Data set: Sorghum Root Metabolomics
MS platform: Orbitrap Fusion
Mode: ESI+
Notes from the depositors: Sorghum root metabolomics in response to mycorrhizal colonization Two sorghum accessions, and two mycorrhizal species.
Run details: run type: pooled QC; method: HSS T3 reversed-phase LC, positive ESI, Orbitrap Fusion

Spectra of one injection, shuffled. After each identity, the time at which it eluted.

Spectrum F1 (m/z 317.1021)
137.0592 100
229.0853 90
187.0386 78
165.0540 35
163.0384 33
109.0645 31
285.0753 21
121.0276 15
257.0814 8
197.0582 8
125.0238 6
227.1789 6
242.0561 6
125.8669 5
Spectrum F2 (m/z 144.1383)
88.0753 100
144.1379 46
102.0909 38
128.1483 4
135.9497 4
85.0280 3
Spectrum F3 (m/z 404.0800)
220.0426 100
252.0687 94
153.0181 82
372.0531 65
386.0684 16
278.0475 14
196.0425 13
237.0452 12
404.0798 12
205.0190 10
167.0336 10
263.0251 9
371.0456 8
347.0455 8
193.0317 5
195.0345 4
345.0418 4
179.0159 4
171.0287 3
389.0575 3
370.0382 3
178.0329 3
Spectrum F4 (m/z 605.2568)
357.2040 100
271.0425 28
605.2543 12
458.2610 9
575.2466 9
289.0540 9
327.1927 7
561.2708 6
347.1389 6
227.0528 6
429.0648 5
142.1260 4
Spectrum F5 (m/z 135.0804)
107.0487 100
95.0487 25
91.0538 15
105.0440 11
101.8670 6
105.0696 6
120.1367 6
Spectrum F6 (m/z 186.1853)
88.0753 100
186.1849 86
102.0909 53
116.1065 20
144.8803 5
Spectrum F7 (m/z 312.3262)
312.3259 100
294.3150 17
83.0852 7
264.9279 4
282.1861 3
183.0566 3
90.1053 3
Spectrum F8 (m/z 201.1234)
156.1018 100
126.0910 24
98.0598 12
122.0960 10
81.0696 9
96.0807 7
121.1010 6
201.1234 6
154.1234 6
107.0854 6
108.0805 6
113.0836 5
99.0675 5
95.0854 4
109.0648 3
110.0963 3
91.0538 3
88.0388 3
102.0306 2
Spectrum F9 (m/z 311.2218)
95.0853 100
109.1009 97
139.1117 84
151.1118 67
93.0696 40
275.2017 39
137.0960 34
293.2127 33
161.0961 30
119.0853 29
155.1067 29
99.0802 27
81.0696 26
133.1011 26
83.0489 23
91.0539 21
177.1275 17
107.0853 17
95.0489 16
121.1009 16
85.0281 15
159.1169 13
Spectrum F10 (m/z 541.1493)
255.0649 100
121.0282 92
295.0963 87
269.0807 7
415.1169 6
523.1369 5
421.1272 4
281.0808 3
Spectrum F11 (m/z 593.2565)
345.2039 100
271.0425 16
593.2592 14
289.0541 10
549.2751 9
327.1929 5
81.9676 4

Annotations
F1 (317.1021): C17H17O6+; most likely C17H16O6 as [M+H]+. No structure assigned. RT 757 s.
Peak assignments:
  285.0753: C16H13O5+ (loss of CH4O)
  229.0853: C14H13O3+ (loss of C3H4O3)
  197.0582: C13H9O2+ (loss of C4H8O4)
  187.0386: C11H7O3+ (loss of C6H10O3)
  165.0540: C9H9O3+ (loss of C8H8O3)
  163.0384: C9H7O3+ (loss of C8H10O3)
  137.0592: C8H9O2+ (loss of C9H8O4)
  125.0238: C6H5O3+ (loss of C11H12O3)
  121.0276: C7H5O2+ (loss of C10H12O4)
  109.0645: C7H9O+
F2 (144.1383): C8H18NO+; most likely C8H17NO as [M+H]+. No structure assigned. RT 720 s.
Peak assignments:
  144.1379: precursor
  102.0909: C5H12NO+ (loss of C3H6)
  88.0753: C4H10NO+ (loss of C4H8)
Chance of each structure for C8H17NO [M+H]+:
  Octanamide, CCCCCCCC(N)=O 35%
  none of these 65%
F3 (404.0800): C19H18NO7S+; most likely C19H17NO7S as [M+H]+. No structure assigned. RT 747 s.
Peak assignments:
  404.0798: precursor
  386.0684: C19H16NO6S+ (loss of H2O)
  372.0531: C18H14NO6S+ (loss of CH4O)
  278.0475: C13H12NO4S+ (loss of C6H6O3)
  252.0687: C12H14NO3S+ (loss of C7H4O4)
  237.0452: C11H11NO3S+•
  220.0426: C11H10NO2S+ (loss of C8H8O5)
  196.0425: C9H10NO2S+
  193.0317: C10H9O2S+
  167.0336: C8H7O4+
  153.0181: C7H5O4+
F4 (605.2568): C29H42NaO12+; most likely C29H42O12 as [M+Na]+. No structure assigned. Class: Prenol lipids. RT 706 s.
Peak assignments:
  605.2543: precursor
  357.2040: C22H29O4+
  327.1927: C19H28NaO3+
  289.0540: C11H13O9+
  271.0425: C9H12NaO8+
  227.0528: C8H12NaO6+
F5 (135.0804): Composition C9H11O+; not identified further. Class: Phenol ethers. RT 877 s.
Peak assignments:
  107.0487: C7H7O+ (loss of C2H4)
  105.0696: C8H9+ (loss of CH2O)
  95.0487: C6H7O+ (loss of C3H4)
  91.0538: C7H7+ (loss of C2H4O)
F6 (186.1853): C11H24NO+; most likely C11H23NO as [M+H]+. No structure assigned. RT 880 s.
Peak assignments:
  186.1849: precursor
  116.1065: C6H14NO+ (loss of C5H10)
  102.0909: C5H12NO+ (loss of C6H12)
  88.0753: C4H10NO+ (loss of C7H14)
Chance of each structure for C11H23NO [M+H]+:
  undecanamide, CCCCCCCCCCC(N)=O 49%
  none of these 51%
F7 (312.3262): Composition C20H42NO+; not identified further. RT 869 s.
Peak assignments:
  312.3259: precursor
  294.3150: C20H40N+ (loss of H2O)
  83.0852: C6H11+
Chance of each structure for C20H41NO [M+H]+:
  2-[[(Z)-octadec-9-enyl]amino]ethanol, CCCCCCCCC=CCCCCCCCCNCCO 6%
  2-amino-3-tetradecylcyclohexan-1-ol, CCCCCCCCCCCCCCC1CCCC(O)C1N 5%
  none of these 89%
F8 (201.1234): Composition C9H17N2O3+; not identified further. RT 736 s.
Peak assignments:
  201.1234: precursor
  156.1018: C8H14NO2+ (loss of CH3NO)
  126.0910: C7H12NO+ (loss of C2H5NO2)
  122.0960: C8H12N+ (loss of CH5NO3)
  108.0805: C7H10N+ (loss of C2H7NO3)
  107.0854: C8H11+ (loss of CH6N2O3)
  98.0598: C5H8NO+ (loss of C4H9NO2)
  96.0807: C6H10N+ (loss of C3H7NO3)
  81.0696: C6H9+ (loss of C3H8N2O3)
F9 (311.2218): Level 3: related to FA 18:3;O, with +O (+15.9949 Da). Ion C18H31O4+, neutral C18H30O4. The link is tentative. RT 779 s.
Peak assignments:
  177.1275: C12H17O+ (loss of C6H14O3)
  151.1118: C10H15O+ (loss of C8H16O3)
  139.1117: C9H15O+ (loss of C9H16O3)
  137.0960: C9H13O+ (loss of C9H18O3)
  133.1011: C10H13+ (loss of C8H18O4)
  121.1009: C9H13+ (loss of C9H18O4)
  119.0853: C9H11+ (loss of C9H20O4)
  109.1009: C8H13+
  107.0853: C8H11+
  99.0802: C6H11O+
  95.0853: C7H11+
  95.0489: C6H7O+
  93.0696: C7H9+
  91.0539: C7H7+
  83.0489: C5H7O+
  81.0696: C6H9+
F10 (541.1493): Level 4: C31H24O9 | [M+H]+. RT 713 s.
Peak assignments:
  523.1369: C31H23O8+ (loss of H2O)
  421.1272: C24H21O7+ (loss of C7H4O2)
  415.1169: C25H19O6+ (loss of C6H6O3)
  295.0963: C18H15O4+
  269.0807: C16H13O4+
  255.0649: C15H11O4+
  121.0282: C7H5O2+
F11 (593.2565): C28H42NaO12+; most likely C28H42O12 as [M+Na]+. No structure assigned. RT 691 s.
Peak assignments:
  593.2592: precursor
  345.2039: C21H29O4+
  327.1929: C19H28NaO3+
  289.0541: C11H13O9+
  271.0425: C9H12NaO8+
